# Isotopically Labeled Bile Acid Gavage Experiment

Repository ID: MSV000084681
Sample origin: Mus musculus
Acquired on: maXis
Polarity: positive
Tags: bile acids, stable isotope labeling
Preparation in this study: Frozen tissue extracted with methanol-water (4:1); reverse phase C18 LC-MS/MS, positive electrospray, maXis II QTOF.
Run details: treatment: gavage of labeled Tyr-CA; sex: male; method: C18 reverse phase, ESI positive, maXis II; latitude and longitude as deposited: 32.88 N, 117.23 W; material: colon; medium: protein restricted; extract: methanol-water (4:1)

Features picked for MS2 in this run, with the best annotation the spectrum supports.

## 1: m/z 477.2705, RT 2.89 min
strong (>30%): 116.070 [C5H10NO2+] 136.074 [C8H10NO+] 171.149 [C9H19N2O+]
medium (5-30%): 86.095 [C5H12N+] 98.055 102.055 [C4H8NO2+] 111.073 115.050 [C4H7N2O2+] 115.086 [C5H11N2O+] 120.079 [C8H10N+] 125.071 [C6H9N2O+] 131.120 132.100 137.081 147.037 158.083 166.087 186.124 187.142 197.129 199.143 [C10H19N2O2+] 215.139 221.106 [C15H13N2+] 227.102 [C10H15N2O4+] 229.153 [C11H21N2O3+] 263.137 [C14H19N2O3+] 279.132 [C14H19N2O4+] 280.136
Identity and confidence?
C24H37N4O6+; most likely C24H36N4O6 as [M+H]+. No structure assigned.
Possible structures for C24H36N4O6 [M+H]+ (probability): CC(C)C(N)C(=O)NC(C(=O)NC(Cc1ccc(O)cc1)C(=O)N1CCCC1C(=O)O)C(C)C (in silico) (0.22); something else (0.78)

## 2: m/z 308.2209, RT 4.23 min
strong (>30%): 290.210 [C18H28NO2+ (H2O lost)] 308.221 [C18H30NO3+ precursor]
medium (5-30%): 122.060 [C7H8NO+] 136.074 179.129 [C11H17NO+•] 262.216 [C17H28NO+ (CH2O2 lost)] 291.212
weak (<5%): 123.066 178.121 [C11H16NO+] 192.137 [C12H18NO+] 263.221
Best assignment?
C18H30NO3+; most likely C18H29NO3 as [M+H]+. No structure assigned. Class: Pyridines and derivatives.

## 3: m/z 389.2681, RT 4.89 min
strong (>30%): 145.100 [C11H13+] 159.116 [C12H15+] 197.132 [C15H17+] 227.142 [C16H19O+] 317.224 [C24H29+ (H8O4 lost)] 335.236 [C24H31O+ (3 H2O lost)] 353.246 [C24H33O2+ (2 H2O lost)] 371.257 [C24H35O3+ (H2O lost)]
medium (5-30%): 133.101 [C10H13+] 143.084 [C11H11+] 157.100 [C12H13+] 175.111 [C12H15O+] 183.115 [C14H15+] 185.132 [C14H17+] 199.146 [C15H19+] 209.131 [C16H17+] 211.146 [C16H19+] 215.143 223.147 225.164 229.157 [C16H21O+] 235.147 243.138 245.152 [C16H21O2+] 253.158 271.169 [C18H23O2+] 336.240 354.249
Identity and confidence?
The ion is C24H37O4+. Class: Steroids and steroid derivatives.

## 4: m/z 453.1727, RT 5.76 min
strong (>30%): 195.062 [C8H12NaO4+] 281.098 [C12H18NaO6+] 367.133 [C16H24NaO8+ (C4H6O2 lost)] 453.172 [C20H30NaO10+ precursor]
medium (5-30%): 93.070 [C7H9+] 141.067 177.086 282.109 283.113 [C12H20NaO6+] 368.145
Which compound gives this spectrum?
C20H30NaO10+; most likely C20H30O10 as [M+Na]+. No structure assigned.
Possible structures for C20H30O10 [M+Na]+ (probability): CC1CC(=O)OC(C)CC(=O)OC(C)CC(=O)OC(C)CC(=O)OC(C)CC(=O)O1 (0.51); CCC1OC(=O)C(CC)OC(=O)C(CC)OC(=O)C(CC)OC(=O)C(CC)OC1=O (0.04); something else (0.45)

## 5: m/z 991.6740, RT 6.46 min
strong (>30%): 496.340 [C31H46NO4+]
medium (5-30%): 104.106 [C5H14NO+] 184.072 [C5H15NO4P+] 497.343 518.320 [C26H49NO7P+] 991.673 [C48H101N2O14P2+ precursor]
weak (<5%): 459.248 478.329 [C31H44NO3+] 498.346
Which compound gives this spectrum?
The ion is C48H101N2O14P2+.

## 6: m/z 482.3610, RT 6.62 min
strong (>30%): 104.106 [C5H14NO+] 124.999 [C2H6O4P+] 181.025 184.072 [C5H15NO4P+] 480.344
medium (5-30%): 86.096 [C5H12N+] 166.062 [C5H13NO3P+] 185.075 240.099 313.272 339.288 482.360 [C24H53NO6P+ precursor]
weak (<5%): 105.109
Identity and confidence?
Level 3: C24H52NO6P | [M+H]+ | LPC O-16:0 or isomer.

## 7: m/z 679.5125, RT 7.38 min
strong (>30%): 351.250 [C21H35O4+]
medium (5-30%): 348.242 348.744 352.254
weak (<5%): 353.257
What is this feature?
Lipid MG 16:1 (C19H36O4, [2M+Na]+); chains and positions are not fixed. Another ion of the same compound would help confirm this.

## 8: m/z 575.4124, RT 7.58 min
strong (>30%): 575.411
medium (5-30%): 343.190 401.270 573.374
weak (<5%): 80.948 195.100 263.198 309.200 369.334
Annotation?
Unassigned.
